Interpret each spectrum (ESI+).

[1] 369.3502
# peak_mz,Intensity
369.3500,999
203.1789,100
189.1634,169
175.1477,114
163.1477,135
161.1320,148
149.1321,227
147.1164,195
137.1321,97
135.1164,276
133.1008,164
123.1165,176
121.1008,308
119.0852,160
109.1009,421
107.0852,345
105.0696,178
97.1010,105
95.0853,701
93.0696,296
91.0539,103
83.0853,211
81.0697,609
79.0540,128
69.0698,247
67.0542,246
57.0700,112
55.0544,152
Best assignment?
Ion formula C27H45+; adduct and structure open. Class: Steroids and steroid derivatives. Confidence 1.00. Retention time: 179 s.
Fragment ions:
369.3500 precursor
203.1789 C15H23+
189.1634 C14H21+
175.1477 C13H19+
163.1477 C12H19+
161.1320 C12H17+
149.1321 C11H17+
147.1164 C11H15+
137.1321 C10H17+
135.1164 C10H15+
133.1008 C10H13+
123.1165 C9H15+
121.1008 C9H13+
119.0852 C9H11+
109.1009 C8H13+
107.0852 C8H11+
105.0696 C8H9+
97.1010 C7H13+
95.0853 C7H11+
93.0696 C7H9+
91.0539 C7H7+
83.0853 C6H11+
81.0697 C6H9+
79.0540 C6H7+
69.0698 C5H9+
67.0542 C5H7+
57.0700 C4H9+
55.0544 C4H7+

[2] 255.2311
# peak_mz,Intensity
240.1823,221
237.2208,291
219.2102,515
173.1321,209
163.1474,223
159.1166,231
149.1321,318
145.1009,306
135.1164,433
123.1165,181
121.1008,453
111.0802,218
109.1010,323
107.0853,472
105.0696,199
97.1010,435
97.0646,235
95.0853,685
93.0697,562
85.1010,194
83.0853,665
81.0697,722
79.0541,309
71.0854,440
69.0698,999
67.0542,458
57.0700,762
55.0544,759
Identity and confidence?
Ion formula C16H31O2+; adduct and structure open. Class: Fatty Acyls. Confidence 1.00. Retention time: 177 s.
Fragment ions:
237.2208 C16H29O+
219.2102 C16H27+
135.1164 C10H15+
123.1165 C9H15+
121.1008 C9H13+
111.0802 C7H11O+
109.1010 C8H13+
107.0853 C8H11+
105.0696 C8H9+
97.1010 C7H13+
97.0646 C6H9O+
95.0853 C7H11+
93.0697 C7H9+
85.1010 C6H13+
83.0853 C6H11+
81.0697 C6H9+
79.0541 C6H7+
71.0854 C5H11+
69.0698 C5H9+
67.0542 C5H7+
57.0700 C4H9+
55.0544 C4H7+

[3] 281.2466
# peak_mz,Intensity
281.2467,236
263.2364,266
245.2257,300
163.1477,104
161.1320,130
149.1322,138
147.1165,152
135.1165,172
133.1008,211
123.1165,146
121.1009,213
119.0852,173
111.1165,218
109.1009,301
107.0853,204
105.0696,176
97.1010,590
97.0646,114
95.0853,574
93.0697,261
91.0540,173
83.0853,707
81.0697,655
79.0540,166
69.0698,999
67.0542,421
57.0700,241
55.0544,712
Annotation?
Ion formula C18H33O2+; adduct and structure open. Class: Fatty Acyls. Confidence 1.00. Retention time: 179 s.
Fragment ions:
281.2467 precursor
263.2364 C18H31O+
245.2257 C18H29+
163.1477 C12H19+
149.1322 C11H17+
147.1165 C11H15+
135.1165 C10H15+
133.1008 C10H13+
123.1165 C9H15+
121.1009 C9H13+
119.0852 C9H11+
111.1165 C8H15+
109.1009 C8H13+
107.0853 C8H11+
105.0696 C8H9+
97.1010 C7H13+
97.0646 C6H9O+
95.0853 C7H11+
93.0697 C7H9+
91.0540 C7H7+
83.0853 C6H11+
81.0697 C6H9+
79.0540 C6H7+
69.0698 C5H9+
67.0542 C5H7+
57.0700 C4H9+
55.0544 C4H7+

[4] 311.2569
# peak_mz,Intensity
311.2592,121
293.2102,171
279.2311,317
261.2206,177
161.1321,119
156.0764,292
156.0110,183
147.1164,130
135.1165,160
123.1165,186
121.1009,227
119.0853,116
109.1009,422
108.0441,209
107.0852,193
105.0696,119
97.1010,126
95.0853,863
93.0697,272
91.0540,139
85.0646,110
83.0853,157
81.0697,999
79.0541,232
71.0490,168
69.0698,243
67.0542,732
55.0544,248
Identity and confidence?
Ion formula C19H35O3+; adduct and structure open. Class: Fatty Acyls. Confidence 1.00. Retention time: 177 s.
Fragment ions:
311.2592 precursor
279.2311 C18H31O2+
261.2206 C18H29O+
161.1321 C12H17+
147.1164 C11H15+
135.1165 C10H15+
123.1165 C9H15+
121.1009 C9H13+
119.0853 C9H11+
109.1009 C8H13+
107.0852 C8H11+
105.0696 C8H9+
97.1010 C7H13+
95.0853 C7H11+
93.0697 C7H9+
91.0540 C7H7+
85.0646 C5H9O+
83.0853 C6H11+
81.0697 C6H9+
79.0541 C6H7+
71.0490 C4H7O+
69.0698 C5H9+
67.0542 C5H7+
55.0544 C4H7+

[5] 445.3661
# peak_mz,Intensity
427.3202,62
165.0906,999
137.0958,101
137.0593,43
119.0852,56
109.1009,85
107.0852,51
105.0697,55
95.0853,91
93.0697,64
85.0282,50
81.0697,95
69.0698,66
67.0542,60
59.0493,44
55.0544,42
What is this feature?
Ion C29H49O3+, likely [M+H]+ of C29H48O3; structure open. Class: Prenol lipids. Confidence 0.82. Retention time: 178 s.
Chance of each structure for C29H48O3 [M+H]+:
CC(C)=CCCC(C)CCCC(C)CCCC(C)(O)CCC1=C(C)C(=O)C(C)=C(C)C1=O, p=0.11
Cc1c(C)c2c(c(C)c1O)CCC(C)(CCCC(C)CCCC(C)CCCC(C)C=O)O2 (in silico), p=0.07
Cc1c(C)c2c(c(C)c1O)CCC(C)(CCCC(C)CCCC(C)CCCC1(C)CO1)O2 (in silico), p=0.03
not listed, p=0.79
Fragment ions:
165.0906 C10H13O2+
137.0958 C9H13O+
137.0593 C8H9O2+
119.0852 C9H11+
109.1009 C8H13+
107.0852 C8H11+
105.0697 C8H9+
95.0853 C7H11+
93.0697 C7H9+
85.0282 C4H5O2+
81.0697 C6H9+
69.0698 C5H9+
67.0542 C5H7+
59.0493 C3H7O+
55.0544 C4H7+

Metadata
Species: Mus musculus
Acquired on: Q Exactive
Study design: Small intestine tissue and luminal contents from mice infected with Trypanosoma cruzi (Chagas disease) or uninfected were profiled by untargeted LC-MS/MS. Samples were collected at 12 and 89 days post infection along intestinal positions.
This injection: material: small intestine contents; treatment: Trypanosoma cruzi infection; time: 12 days post infection; method: C8 reverse phase, positive mode, Q Exactive ddMS2
Title: Mice GIMap Small-Intestine Positive
Repository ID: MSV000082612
